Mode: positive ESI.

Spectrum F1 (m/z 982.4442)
345.152 ... 32; 277.127 ... 25; 259.117 ... 105 [C12H19O6+]; 241.106 ... 97 [C12H17O5+]; 191.091 ... 32; 173.080 ... 89 [C8H13O4+]; 155.070 ... 1000 [C8H11O3+]; 87.044 ... 73 [C4H7O2+]; 69.033 ... 234 [C4H5O+]
Call: Likely formula C44H68O23 ([M+NH4]+, ion C44H72NO23+). (p = 0.90). It comes off at 17.9 min.
Ranked candidates for C44H68O23 [M+NH4]+: CC(O)CC(=O)OC(C)CC(=O)OC(C)CC(=O)OC(C)CC(=O)OC(C)CC(=O)OC(C)CC(=O)OC(C)CC(=O)OC(C)CC(=O)OC(C)CC(=O)OC(C)CC(=O)OC(C)CC(=O)O (in silico): 0.19 | other: 0.81

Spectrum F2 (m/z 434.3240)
434.326 ... 1000 [C26H44NO4+ precursor]; 416.315 ... 347 [C26H42NO3+ (H2O lost)]; 398.304 ... 32 [C26H40NO2+ (2 H2O lost)]; 284.222 ... 16; 266.211 ... 24; 177.127 ... 47 [C12H17O+]; 112.112 ... 630 [C7H14N+]
Call: Composition C26H44NO4+; not identified further. Likely class: Steroids and steroid derivatives. (p = 1.00). It comes off at 17.4 min.

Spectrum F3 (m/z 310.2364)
292.234 ... 20; 292.204 ... 22; 292.175 ... 24; 282.191 ... 24; 278.155 ... 23; 250.216 ... 1000 [C16H28NO+ (C2H4O2 lost)]; 152.107 ... 103 [C9H14NO+]; 140.108 ... 36; 137.133 ... 33; 126.091 ... 113 [C7H12NO+];
114.091 ... 162 [C6H12NO+]; 96.081 ... 33; 95.086 ... 31; 81.070 ... 33
Call: Composition C18H32NO3+; not identified further. (p = 0.99). It comes off at 18.3 min.

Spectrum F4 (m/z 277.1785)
277.180 ... 1000 [C17H25O3+ precursor]; 249.184 ... 12; 235.169 ... 112 [C15H23O2+ (C2H2O lost)]; 221.117 ... 340 [C13H17O3+ (C4H8 lost)]; 207.174 ... 7; 179.106 ... 95 [C11H15O2+ (C6H10O lost)]; 157.050 ... 8
Call: Composition C17H25O3+; not identified further. (p = 0.98). It comes off at 17.9 min.

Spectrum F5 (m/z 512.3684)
512.370 ... 210 [C25H55NO7P+ precursor]; 184.073 ... 236 [C5H15NO4P+]; 181.025 ... 22; 124.999 ... 29; 104.107 ... 1000 [C5H14NO+]; 86.096 ... 48 [C5H12N+]
Call: Composition C25H55NO7P+; not identified further. (p = 0.99). It comes off at 17.8 min.

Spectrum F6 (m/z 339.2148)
321.188 ... 20; 293.173 ... 32; 283.153 ... 93 [C15H23O5+ (C4H8 lost)]; 265.141 ... 29; 237.111 ... 1000 [C13H17O4+]; 209.117 ... 479 [C12H17O3+]; 163.039 ... 23
Call: Likely formula C19H30O5 ([M+H]+, ion C19H31O5+). (p = 0.96). It comes off at 18.3 min.

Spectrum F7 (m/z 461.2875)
461.292 ... 197 [C27H41O6+ precursor]; 263.200 ... 83 [C17H27O2+]; 219.174 ... 56 [C15H23O+]; 205.122 ... 546 [C13H17O2+]; 201.127 ... 61 [C14H17O+]; 193.159 ... 55 [C13H21O+]; 187.112 ... 192 [C13H15O+]; 163.112 ... 55 [C11H15O+]; 159.117 ... 331 [C12H15+]; 151.112 ... 1000 [C10H15O+];
145.101 ... 927 [C11H13+]; 133.101 ... 102 [C10H13+]; 123.117 ... 460 [C9H15+]; 121.101 ... 83 [C9H13+]; 119.085 ... 71 [C9H11+]; 109.101 ... 172 [C8H13+]; 109.065 ... 120 [C7H9O+]; 107.085 ... 88 [C8H11+]; 105.069 ... 70 [C8H9+]; 95.049 ... 192 [C6H7O+];
93.070 ... 98 [C7H9+]; 81.070 ... 98 [C6H9+]
Call: Composition C27H41O6+; not identified further. (p = 0.98). It comes off at 18.1 min.

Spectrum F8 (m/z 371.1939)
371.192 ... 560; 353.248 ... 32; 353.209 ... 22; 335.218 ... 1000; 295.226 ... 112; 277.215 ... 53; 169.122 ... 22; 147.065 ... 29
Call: Unassigned. It comes off at 17.7 min.

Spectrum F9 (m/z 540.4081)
215.163 ... 46 [C12H23O3+]; 175.132 ... 39; 159.138 ... 21; 157.122 ... 1000 [C9H17O2+]; 117.091 ... 209 [C6H13O2+]; 115.075 ... 434 [C6H11O2+]; 101.096 ... 88 [C6H13O+]; 99.080 ... 355 [C6H11O+]; 97.064 ... 61 [C6H9O+]; 81.070 ... 95 [C6H9+];
69.070 ... 26; 59.049 ... 191 [C3H7O+]; 57.033 ... 503 [C3H5O+]
Call: Likely formula C27H54O9 ([M+NH4]+, ion C27H58NO9+). (p = 0.90). It comes off at 17.5 min.
Ranked candidates for C27H54O9 [M+NH4]+: C=CCOCC(C)OCC(C)OCC(C)OCC(C)OCC(C)OCC(C)OCC(C)OCC(C)O (in silico): 0.19 | C=CCOC(C)COC(C)COC(C)COC(C)COC(C)COC(C)COC(C)COC(C)CO (in silico): 0.03 | other: 0.78

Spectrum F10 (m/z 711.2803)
711.281 ... 464 [C32H48NaO16+ precursor]; 672.875 ... 47; 649.059 ... 43; 641.833 ... 47; 625.244 ... 104 [C28H42NaO14+ (C4H6O2 lost)]; 624.426 ... 47; 590.290 ... 46; 539.209 ... 284; 472.213 ... 67; 462.762 ... 43;
453.171 ... 737 [C20H30NaO10+]; 367.135 ... 1000 [C16H24NaO8+]; 324.834 ... 43; 281.098 ... 516 [C12H18NaO6+]; 205.122 ... 44 [C13H17O2+]; 195.063 ... 118 [C8H12NaO4+]; 184.072 ... 106 [C9H12O4+•]; 156.184 ... 48; 155.106 ... 70 [C9H15O2+]; 135.117 ... 47 [C10H15+];
104.107 ... 93; 86.033 ... 43
Call: Composition C32H48NaO16+; not identified further. (p = 0.99). It comes off at 18.4 min.

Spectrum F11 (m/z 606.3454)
588.408 ... 31; 443.261 ... 282 [C23H39O8+]; 429.246 ... 196 [C22H37O8+]; 343.172 ... 21; 301.200 ... 22; 283.188 ... 21; 247.154 ... 40 [C12H23O5+]; 229.143 ... 1000 [C12H21O4+]; 215.127 ... 763 [C11H19O4+]; 197.117 ... 41 [C11H17O3+];
184.073 ... 65; 161.081 ... 138 [C7H13O4+]; 149.096 ... 21; 147.065 ... 91 [C6H11O4+]; 143.069 ... 47 [C7H11O3+]; 129.054 ... 110 [C6H9O3+]; 115.075 ... 29; 111.044 ... 35; 69.070 ... 23
Call: Likely formula C29H48O12 ([M+NH4]+, ion C29H52NO12+). (p = 0.96). It comes off at 18.0 min.

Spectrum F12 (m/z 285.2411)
285.242 ... 1000 [C17H33O3+ precursor]; 267.174 ... 74; 267.138 ... 41; 247.226 ... 30 [C14H31O3+ (C3H2 lost)]; 243.173 ... 39; 239.179 ... 45; 239.144 ... 28; 229.216 ... 107 [C14H29O2+ (C3H4O lost)]; 211.205 ... 78 [C14H27O+ (C3H6O2 lost)]; 211.147 ... 41;
123.117 ... 65 [C9H15+]; 111.116 ... 38 [C8H15+]; 109.101 ... 110 [C8H13+]; 97.101 ... 48 [C7H13+]; 95.085 ... 154 [C7H11+]; 85.101 ... 99 [C6H13+]; 83.085 ... 40 [C6H11+]; 81.069 ... 88 [C6H9+]; 71.085 ... 125 [C5H11+]; 69.069 ... 39 [C5H9+];
57.070 ... 60 [C4H9+]; 57.033 ... 27 [C3H5O+]
Call: Composition C17H33O3+; not identified further. (p = 1.00). It comes off at 17.5 min.

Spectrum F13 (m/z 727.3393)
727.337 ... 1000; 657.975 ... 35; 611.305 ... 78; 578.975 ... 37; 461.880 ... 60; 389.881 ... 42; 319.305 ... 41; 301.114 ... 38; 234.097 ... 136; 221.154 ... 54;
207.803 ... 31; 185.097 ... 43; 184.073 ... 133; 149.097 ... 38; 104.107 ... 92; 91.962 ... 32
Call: Not annotated. It comes off at 18.2 min.

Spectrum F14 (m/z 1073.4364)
1073.444 ... 71 [C48H74NaO25+ precursor]; 815.324 ... 31; 797.316 ... 40 [C36H54NaO18+]; 729.292 ... 43; 711.282 ... 86; 643.256 ... 91; 625.245 ... 270; 557.218 ... 188; 539.208 ... 557; 471.182 ... 231 [C20H32NaO11+];
453.172 ... 743 [C20H30NaO10+]; 385.146 ... 221 [C16H26NaO9+]; 367.135 ... 1000 [C16H24NaO8+]; 299.110 ... 138 [C12H20NaO7+]; 289.179 ... 20; 281.099 ... 675 [C12H18NaO6+]; 213.072 ... 39; 195.062 ... 138 [C8H12NaO4+]
Call: Likely formula C48H74O25 ([M+Na]+, ion C48H74NaO25+). Likely class: Carboxylic acids and derivatives. (p = 0.90). It comes off at 18.3 min.
Ranked candidates for C48H74O25 [M+Na]+: CC(O)CC(=O)OC(C)CC(=O)OC(C)CC(=O)OC(C)CC(=O)OC(C)CC(=O)OC(C)CC(=O)OC(C)CC(=O)OC(C)CC(=O)OC(C)CC(=O)OC(C)CC(=O)OC(C)CC(=O)OC(C)CC(=O)O (in silico): 0.22 | other: 0.78

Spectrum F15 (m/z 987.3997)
987.401 ... 82 [C44H68NaO23+ precursor]; 815.342 ... 25; 797.316 ... 47 [C36H54NaO18+]; 729.292 ... 57; 711.283 ... 110; 643.255 ... 117; 625.246 ... 204; 557.220 ... 230; 539.208 ... 520; 471.181 ... 250 [C20H32NaO11+];
453.172 ... 763 [C20H30NaO10+]; 385.145 ... 281 [C16H26NaO9+]; 367.135 ... 1000 [C16H24NaO8+]; 299.109 ... 201 [C12H20NaO7+]; 281.099 ... 643 [C12H18NaO6+]; 281.071 ... 22; 213.073 ... 63 [C8H14NaO5+]; 195.062 ... 75 [C8H12NaO4+]
Call: Likely formula C44H68O23 ([M+Na]+, ion C44H68NaO23+). (p = 0.93). It comes off at 17.9 min.
Ranked candidates for C44H68O23 [M+Na]+: CC(O)CC(=O)OC(C)CC(=O)OC(C)CC(=O)OC(C)CC(=O)OC(C)CC(=O)OC(C)CC(=O)OC(C)CC(=O)OC(C)CC(=O)OC(C)CC(=O)OC(C)CC(=O)OC(C)CC(=O)O (in silico): 0.22 | other: 0.78

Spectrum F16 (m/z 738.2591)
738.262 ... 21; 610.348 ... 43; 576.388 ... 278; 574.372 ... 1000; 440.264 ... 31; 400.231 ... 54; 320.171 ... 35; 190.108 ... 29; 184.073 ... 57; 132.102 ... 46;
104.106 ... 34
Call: Unassigned. It comes off at 17.7 min.

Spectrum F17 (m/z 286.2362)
255.195 ... 30; 254.211 ... 1000 [C15H28NO2+ (CH4O lost)]; 237.184 ... 31; 236.200 ... 30; 226.216 ... 60 [C14H28NO+ (C2H4O2 lost)]; 218.190 ... 23; 209.189 ... 101 [C14H25O+ (C2H7NO2 lost)]; 208.205 ... 102 [C14H26N+ (C2H6O3 lost)]; 201.163 ... 32; 191.179 ... 126 [C14H23+ (C2H9NO3 lost)];
152.143 ... 28; 138.127 ... 21; 135.116 ... 39; 121.101 ... 32; 109.101 ... 39; 95.085 ... 40 [C7H11+]
Call: Likely formula C16H31NO3 ([M+H]+, ion C16H32NO3+). (p = 0.98). It comes off at 17.0 min.

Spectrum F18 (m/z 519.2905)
519.291 ... 1000 [C27H44NaO8+ precursor]; 502.285 ... 31; 501.281 ... 110 [C27H42NaO7+ (H2O lost)]; 483.270 ... 5; 430.263 ... 37; 429.260 ... 158 [C24H38NaO5+ (C3H6O3 lost)]; 415.209 ... 6; 411.250 ... 15 [C24H36NaO4+]; 394.191 ... 11; 393.188 ... 56 [C19H30NaO7+];
375.177 ... 23 [C19H28NaO6+]; 303.156 ... 15 [C16H24NaO4+]; 291.120 ... 9 [C14H20NaO5+]
Call: Likely formula C27H44O8 ([M+Na]+, ion C27H44NaO8+). (p = 0.95). It comes off at 18.1 min.

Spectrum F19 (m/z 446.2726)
429.247 ... 1000 [C22H37O8+ (NH3 lost)]; 343.175 ... 22; 301.200 ... 99 [C16H29O5+]; 283.190 ... 58 [C16H27O4+]; 233.136 ... 31; 215.127 ... 716 [C11H19O4+]; 197.117 ... 70 [C11H17O3+]; 179.106 ... 32; 147.065 ... 153 [C6H11O4+]; 129.054 ... 104 [C6H9O3+];
111.044 ... 24; 69.070 ... 26
Call: Composition C22H40NO8+; not identified further. (p = 1.00). It comes off at 18.1 min.

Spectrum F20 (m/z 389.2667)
389.267 ... 494 [C24H37O4+ precursor]; 263.200 ... 104 [C17H27O2+]; 219.174 ... 74 [C15H23O+]; 205.122 ... 253 [C13H17O2+]; 187.111 ... 104 [C13H15O+]; 163.111 ... 119 [C11H15O+]; 159.116 ... 211 [C12H15+]; 151.111 ... 1000 [C10H15O+]; 145.101 ... 358 [C11H13+]; 135.116 ... 294 [C10H15+];
133.101 ... 107 [C10H13+]; 123.117 ... 460 [C9H15+]; 121.101 ... 278 [C9H13+]; 119.085 ... 69 [C9H11+]; 109.101 ... 179 [C8H13+]; 109.064 ... 175 [C7H9O+]; 107.085 ... 119 [C8H11+]; 105.069 ... 89 [C8H9+]; 95.085 ... 75 [C7H11+]; 95.049 ... 221 [C6H7O+];
93.070 ... 127 [C7H9+]; 81.069 ... 136 [C6H9+]
Call: Composition C24H37O4+; not identified further. (p = 1.00). It comes off at 17.8 min.

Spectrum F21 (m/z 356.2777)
356.279 ... 286 [C20H38NO4+ precursor]; 338.268 ... 229 [C20H36NO3+ (H2O lost)]; 176.128 ... 679 [C8H18NO3+]; 158.117 ... 1000 [C8H16NO2+]; 141.091 ... 52 [C8H13O2+]; 140.107 ... 241 [C8H14NO+]; 123.080 ... 30; 95.085 ... 23
Call: Composition C20H38NO4+; not identified further. (p = 1.00). It comes off at 17.1 min.

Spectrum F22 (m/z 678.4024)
643.368 ... 33; 557.291 ... 35; 515.320 ... 45 [C27H47O9+]; 429.247 ... 585 [C22H37O8+]; 343.175 ... 36; 301.200 ... 263 [C16H29O5+]; 283.191 ... 57; 215.127 ... 1000 [C11H19O4+]; 197.117 ... 75 [C11H17O3+]; 184.073 ... 35;
179.107 ... 41 [C11H15O2+]; 147.065 ... 169 [C6H11O4+]; 129.054 ... 120 [C6H9O3+]; 111.043 ... 23
Call: Likely formula C33H56O13 ([M+NH4]+, ion C33H60NO13+). (p = 0.93). It comes off at 18.0 min.

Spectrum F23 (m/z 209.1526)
209.153 ... 1000 [C13H21O2+ precursor]; 191.179 ... 16; 191.106 ... 8; 181.099 ... 8; 167.143 ... 6 [C11H19O+ (C2H2O lost)]; 163.111 ... 5 [C11H15O+ (C2H6O lost)]; 153.127 ... 51 [C10H17O+ (C3H4O lost)]; 149.132 ... 9 [C11H17+ (C2H4O2 lost)]; 149.096 ... 7 [C10H13O+ (C3H8O lost)]; 139.111 ... 81 [C9H15O+ (C4H6O lost)];
135.117 ... 14 [C10H15+ (C3H6O2 lost)]; 135.080 ... 6 [C9H11O+ (C4H10O lost)]; 125.096 ... 32 [C8H13O+ (C5H8O lost)]; 123.116 ... 6 [C9H15+ (C4H6O2 lost)]; 121.101 ... 17 [C9H13+ (C4H8O2 lost)]; 111.080 ... 26 [C7H11O+ (C6H10O lost)]; 109.101 ... 7 [C8H13+]; 107.085 ... 6 [C8H11+]; 97.064 ... 23 [C6H9O+]; 96.080 ... 13;
95.085 ... 7 [C7H11+]; 83.049 ... 12 [C5H7O+]
Call: Composition C13H21O2+; not identified further. (p = 0.99). It comes off at 17.9 min.

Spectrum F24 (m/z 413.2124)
413.214 ... 1000 [C19H34NaO8+ precursor]; 395.293 ... 20; 353.192 ... 929 [C17H30NaO6+ (C2H4O2 lost)]; 299.185 ... 149 [C16H27O5+]; 255.156 ... 392 [C12H24NaO4+]; 223.130 ... 127 [C11H20NaO3+]; 181.047 ... 25; 159.065 ... 31; 133.101 ... 23; 109.101 ... 26
Call: Likely formula C19H34O8 ([M+Na]+, ion C19H34NaO8+). (p = 0.98). It comes off at 17.4 min.
Ranked candidates for C19H34O8 [M+Na]+: COC(CCCCCCCCC(=O)OC(COC(C)=O)COC(C)=O)OC (in silico): 0.16 | COC(CCCCCCCCC(=O)OCC(COC(C)=O)OC(C)=O)OC (in silico): 0.03 | other: 0.81

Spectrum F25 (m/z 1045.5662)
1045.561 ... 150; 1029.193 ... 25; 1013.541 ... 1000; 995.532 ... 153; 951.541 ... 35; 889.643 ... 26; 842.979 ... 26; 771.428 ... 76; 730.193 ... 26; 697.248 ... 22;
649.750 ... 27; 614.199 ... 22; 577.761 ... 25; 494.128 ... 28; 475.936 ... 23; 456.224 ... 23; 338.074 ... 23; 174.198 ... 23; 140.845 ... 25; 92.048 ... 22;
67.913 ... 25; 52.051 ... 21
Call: Unassigned. It comes off at 18.5 min.

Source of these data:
Source given for the study: environmental samples
MS platform: LTQ Orbitrap Elite
Study design: Bulk seawater dissolved organic matter from a diatom bloom time series (SeaScape2019 Bloom 1+2) was profiled by non-targeted metabolomics. Samples were collected on successive days, with blanks and QC runs.
Extract: solid phase extraction, PPL 200 mg
Material: bulk seawater dissolved organic matter
Study: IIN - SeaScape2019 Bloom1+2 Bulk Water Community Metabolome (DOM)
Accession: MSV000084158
